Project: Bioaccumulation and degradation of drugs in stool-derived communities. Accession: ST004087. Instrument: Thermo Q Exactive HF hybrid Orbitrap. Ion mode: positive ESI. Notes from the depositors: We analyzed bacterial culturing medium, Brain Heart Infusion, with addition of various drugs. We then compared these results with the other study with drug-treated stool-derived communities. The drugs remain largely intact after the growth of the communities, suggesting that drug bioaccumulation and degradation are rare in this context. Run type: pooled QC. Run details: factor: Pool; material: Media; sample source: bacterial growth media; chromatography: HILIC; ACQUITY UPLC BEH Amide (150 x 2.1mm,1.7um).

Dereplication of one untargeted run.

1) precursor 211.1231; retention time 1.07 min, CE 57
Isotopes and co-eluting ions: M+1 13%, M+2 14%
+++, 50-100%: 211.123 [precursor]. ++, 10-50%: 141.070 [C11H9+ loss of C3H6N2]. +, 0-10%: 70.066 [C4H8N+]; 72.081 [C4H10N+]; 84.045; 115.055 [C9H7+ loss of C5H8N2]; 183.113.
Annotation?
Best structure, with high confidence: naphazoline, c1ccc2c(CC3=NCCN3)cccc2c1 (C14H14N2, [M+H]+). Class: Naphthalenes.
Structure candidates for C14H14N2 [M+H]+, most likely first: naphazoline, c1ccc2c(CC3=NCCN3)cccc2c1, p=0.94; 2-(naphthalen-2-ylmethyl)-4,5-dihydro-1H-imidazole, c1ccc2cc(CC3=NCCN3)ccc2c1, p=0.04; something else, p=0.02

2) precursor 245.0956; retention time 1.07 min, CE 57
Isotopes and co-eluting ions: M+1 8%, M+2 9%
+++, 50-100%: 181.097 [C9H13N2O2+ loss of CH4OS]. ++, 10-50%: 70.066 [C4H8N+]; 125.071 [C6H9N2O+]; 245.096 [precursor]. +, 0-10%: 84.045; 128.107 [C7H14NO+]; 142.123 [C8H16NO+].
Best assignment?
Likely formula C10H16N2O3S ([M+H]+, ion C10H17N2O3S+).
Structure candidates for C10H16N2O3S [M+H]+, most likely first: Cyclo(L-Pro-OMet), C[S+]([O-])CCC1NC(=O)C2CCCN2C1=O, p=0.49; something else, p=0.51

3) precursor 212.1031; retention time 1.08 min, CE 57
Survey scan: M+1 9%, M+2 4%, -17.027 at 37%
+++, 50-100%: 125.071 [C6H9N2O+ loss of C3H5NO2]; 195.077 [C9H11N2O3+ loss of NH3]. ++, 10-50%: 70.066 [C4H8N+]; 153.066 [C7H9N2O2+ loss of C2H5NO]. +, 0-10%: 212.103 [precursor].
Annotation?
Likely formula C9H13N3O3 ([M+H]+, ion C9H14N3O3+). Class: Carboxylic acids and derivatives.
Structure candidates for C9H13N3O3 [M+H]+, most likely first: NC(=O)CC1NC(=O)C2CCCN2C1=O (in silico), p=0.12; something else, p=0.88
